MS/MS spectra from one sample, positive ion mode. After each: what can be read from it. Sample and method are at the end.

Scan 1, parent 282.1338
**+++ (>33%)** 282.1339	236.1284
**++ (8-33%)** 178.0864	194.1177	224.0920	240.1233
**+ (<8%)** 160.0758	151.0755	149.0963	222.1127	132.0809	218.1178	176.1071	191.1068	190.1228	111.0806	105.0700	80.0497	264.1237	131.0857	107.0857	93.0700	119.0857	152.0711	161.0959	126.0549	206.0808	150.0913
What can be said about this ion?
The ion is C14H20NO5+. Class: Carboxylic acids and derivatives. RT 115 s.
Peaks:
282.1339: precursor
264.1237: C14H18NO4+ (H2O lost)
240.1233: C12H18NO4+ (C2H2O lost)
236.1284: C13H18NO3+ (CH2O2 lost)
224.0920: C11H14NO4+ (C3H6O lost)
222.1127: C12H16NO3+ (C2H4O2 lost)
218.1178: C13H16NO2+ (CH2O2 + H2O lost)
194.1177: C11H16NO2+ (C3H4O3 lost)
191.1068: C12H15O2+ (C2H5NO3 lost)
190.1228: C12H16NO+ (C2H4O4 lost)
178.0864: C10H12NO2+
176.1071: C11H14NO+
160.0758: C10H10NO+
151.0755: C9H11O2+
149.0963: C10H13O+
132.0809: C9H10N+
131.0857: C10H11+
111.0806: C7H11O+
105.0700: C8H9+
80.0497: C5H6N+

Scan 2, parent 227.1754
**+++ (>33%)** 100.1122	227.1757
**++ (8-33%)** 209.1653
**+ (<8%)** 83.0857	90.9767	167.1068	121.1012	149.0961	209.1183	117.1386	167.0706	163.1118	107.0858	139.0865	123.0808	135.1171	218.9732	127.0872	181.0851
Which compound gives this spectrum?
The ion is C12H23N2O2+. RT 116 s.
Peaks:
227.1757: precursor
209.1653: C12H21N2O+ (H2O lost)
100.1122: C6H14N+

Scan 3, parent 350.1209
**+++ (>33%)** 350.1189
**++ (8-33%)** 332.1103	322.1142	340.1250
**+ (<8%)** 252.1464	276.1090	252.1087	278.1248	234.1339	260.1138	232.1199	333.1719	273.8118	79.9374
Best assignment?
Unassigned. RT 116 s.

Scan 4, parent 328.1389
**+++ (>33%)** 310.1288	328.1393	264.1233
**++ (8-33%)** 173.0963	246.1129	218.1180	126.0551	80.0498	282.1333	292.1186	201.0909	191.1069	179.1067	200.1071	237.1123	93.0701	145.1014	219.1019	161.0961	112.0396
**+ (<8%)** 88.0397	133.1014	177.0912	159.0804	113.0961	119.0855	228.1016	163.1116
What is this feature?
Ion C15H22NO7+, likely [M+H]+ of C15H21NO7; structure open. Class: Carboxylic acids and derivatives. RT 119 s.
Peaks:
328.1393: precursor
310.1288: C15H20NO6+ (H2O lost)
292.1186: C15H18NO5+ (2 H2O lost)
282.1333: C14H20NO5+ (CH2O2 lost)
264.1233: C14H18NO4+ (CH2O2 + H2O lost)
246.1129: C14H16NO3+ (CH6O4 lost)
237.1123: C13H17O4+ (C2H5NO3 lost)
228.1016: C14H14NO2+
219.1019: C13H15O3+
218.1180: C13H16NO2+
201.0909: C13H13O2+
200.1071: C13H14NO+
191.1069: C12H15O2+
179.1067: C11H15O2+
177.0912: C11H13O2+
173.0963: C12H13O+
163.1116: C11H15O+
161.0961: C11H13O+
159.0804: C11H11O+
145.1014: C11H13+
133.1014: C10H13+
126.0551: C6H8NO2+
119.0855: C9H11+
113.0961: C7H13O+
112.0396: C5H6NO2+
93.0701: C7H9+
88.0397: C3H6NO2+
80.0498: C5H6N+
Ranked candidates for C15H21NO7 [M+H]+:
CC(=CC1OC(=O)C(C)C1O)C1CNC(C(=O)O)C1CC(=O)O 9%
CC(=CCC(=O)C(C)C(=O)O)C1CNC(C(=O)O)C1CC(=O)O 5%
none of these 86%

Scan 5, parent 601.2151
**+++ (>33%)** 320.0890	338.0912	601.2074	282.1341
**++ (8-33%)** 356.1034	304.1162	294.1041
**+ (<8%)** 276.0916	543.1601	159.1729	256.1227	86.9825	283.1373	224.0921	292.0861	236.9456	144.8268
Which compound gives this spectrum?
No annotation. RT 120 s.

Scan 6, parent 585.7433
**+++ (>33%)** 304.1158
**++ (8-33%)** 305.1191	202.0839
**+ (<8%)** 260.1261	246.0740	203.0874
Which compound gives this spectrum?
Not annotated. RT 121 s.

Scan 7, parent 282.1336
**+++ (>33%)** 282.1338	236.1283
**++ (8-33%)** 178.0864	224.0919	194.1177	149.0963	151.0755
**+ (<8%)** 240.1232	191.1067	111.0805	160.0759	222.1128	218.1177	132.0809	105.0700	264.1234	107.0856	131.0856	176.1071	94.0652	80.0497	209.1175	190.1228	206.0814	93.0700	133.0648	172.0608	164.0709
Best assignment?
The ion is C14H20NO5+. Class: Carboxylic acids and derivatives. RT 121 s.
Peaks:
282.1338: precursor
264.1234: C14H18NO4+ (H2O lost)
240.1232: C12H18NO4+ (C2H2O lost)
236.1283: C13H18NO3+ (CH2O2 lost)
224.0919: C11H14NO4+ (C3H6O lost)
222.1128: C12H16NO3+ (C2H4O2 lost)
218.1177: C13H16NO2+ (CH2O2 + H2O lost)
209.1175: C12H17O3+ (C2H3NO2 lost)
206.0814: C11H12NO3+ (C3H8O2 lost)
194.1177: C11H16NO2+ (C3H4O3 lost)
191.1067: C12H15O2+ (C2H5NO3 lost)
190.1228: C12H16NO+ (C2H4O4 lost)
178.0864: C10H12NO2+
176.1071: C11H14NO+
160.0759: C10H10NO+
151.0755: C9H11O2+
149.0963: C10H13O+
132.0809: C9H10N+
131.0856: C10H11+
111.0805: C7H11O+
107.0856: C8H11+
105.0700: C8H9+
94.0652: C6H8N+
80.0497: C5H6N+

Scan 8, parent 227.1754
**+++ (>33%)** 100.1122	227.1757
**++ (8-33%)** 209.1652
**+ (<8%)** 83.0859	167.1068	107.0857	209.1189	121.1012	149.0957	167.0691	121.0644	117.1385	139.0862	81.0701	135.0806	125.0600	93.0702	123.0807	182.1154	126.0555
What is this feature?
The ion is C12H23N2O2+. RT 122 s.
Peaks:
227.1757: precursor
209.1652: C12H21N2O+ (H2O lost)
167.1068: C10H15O2+ (C2H8N2 lost)
100.1122: C6H14N+
83.0859: C6H11+

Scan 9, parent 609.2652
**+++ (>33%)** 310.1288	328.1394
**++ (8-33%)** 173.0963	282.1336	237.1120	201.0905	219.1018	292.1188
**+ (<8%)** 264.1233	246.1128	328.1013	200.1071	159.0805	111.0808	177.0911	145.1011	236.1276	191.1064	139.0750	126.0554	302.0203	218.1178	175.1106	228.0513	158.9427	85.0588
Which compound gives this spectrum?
Unassigned. RT 125 s.

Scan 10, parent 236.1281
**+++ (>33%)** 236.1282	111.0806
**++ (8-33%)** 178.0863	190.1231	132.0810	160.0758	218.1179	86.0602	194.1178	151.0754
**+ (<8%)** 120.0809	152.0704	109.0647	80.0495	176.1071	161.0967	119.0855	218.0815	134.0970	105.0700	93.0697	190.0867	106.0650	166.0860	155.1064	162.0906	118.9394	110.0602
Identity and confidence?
The ion is C13H18NO3+. RT 125 s.
Peaks:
236.1282: precursor
218.1179: C13H16NO2+ (H2O lost)
194.1178: C11H16NO2+ (C2H2O lost)
190.1231: C12H16NO+ (CH2O2 lost)
190.0867: C11H12NO2+ (C2H6O lost)
178.0863: C10H12NO2+ (C3H6O lost)
176.1071: C11H14NO+ (C2H4O2 lost)
166.0860: C9H12NO2+ (C4H6O lost)
162.0906: C10H12NO+ (C3H6O2 lost)
161.0967: C11H13O+ (C2H5NO2 lost)
160.0758: C10H10NO+ (C3H8O2 lost)
155.1064: C9H15O2+ (C4H3NO lost)
152.0704: C8H10NO2+ (C5H8O lost)
151.0754: C9H11O2+ (C4H7NO lost)
134.0970: C9H12N+
132.0810: C9H10N+
120.0809: C8H10N+
119.0855: C9H11+
111.0806: C7H11O+
110.0602: C6H8NO+
109.0647: C7H9O+
106.0650: C7H8N+
105.0700: C8H9+
93.0697: C7H9+
86.0602: C4H8NO+
80.0495: C5H6N+

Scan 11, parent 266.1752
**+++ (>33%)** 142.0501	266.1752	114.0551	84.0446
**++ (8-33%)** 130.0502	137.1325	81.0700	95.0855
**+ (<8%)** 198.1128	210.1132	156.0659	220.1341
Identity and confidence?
The ion is C15H24NO3+. RT 126 s.
Peaks:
266.1752: precursor
210.1132: C11H16NO3+ (C4H8 lost)
198.1128: C10H16NO3+ (C5H8 lost)
142.0501: C6H8NO3+
137.1325: C10H17+
130.0502: C5H8NO3+
114.0551: C5H8NO2+
95.0855: C7H11+
84.0446: C4H6NO+
81.0700: C6H9+

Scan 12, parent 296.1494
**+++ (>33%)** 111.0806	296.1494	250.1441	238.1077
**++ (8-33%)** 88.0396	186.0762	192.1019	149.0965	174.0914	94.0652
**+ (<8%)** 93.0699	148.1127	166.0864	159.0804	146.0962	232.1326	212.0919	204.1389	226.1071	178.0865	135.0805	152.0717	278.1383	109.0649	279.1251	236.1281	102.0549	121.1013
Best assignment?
Tentative composition C15H22NO5+. RT 127 s.
Peaks:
296.1494: precursor
250.1441: C14H20NO3+ (CH2O2 lost)
238.1077: C12H16NO4+ (C3H6O lost)
232.1326: C14H18NO2+ (CH2O2 + H2O lost)
226.1071: C11H16NO4+ (C4H6O lost)
212.0919: C10H14NO4+ (C5H8O lost)
204.1389: C13H18NO+ (C2H4O4 lost)
192.1019: C11H14NO2+
186.0762: C8H12NO4+
178.0865: C10H12NO2+
174.0914: C11H12NO+
166.0864: C9H12NO2+
159.0804: C11H11O+
149.0965: C10H13O+
148.1127: C10H14N+
146.0962: C10H12N+
111.0806: C7H11O+
94.0652: C6H8N+
93.0699: C7H9+
88.0396: C3H6NO2+

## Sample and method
Acquired on: Q Exactive
Method: Q Exactive
Run type: standard
Material: dainic acid A
Study: 220420 EcoHABMBARI0421 EnvMetabOrbi
Keywords: Ocean
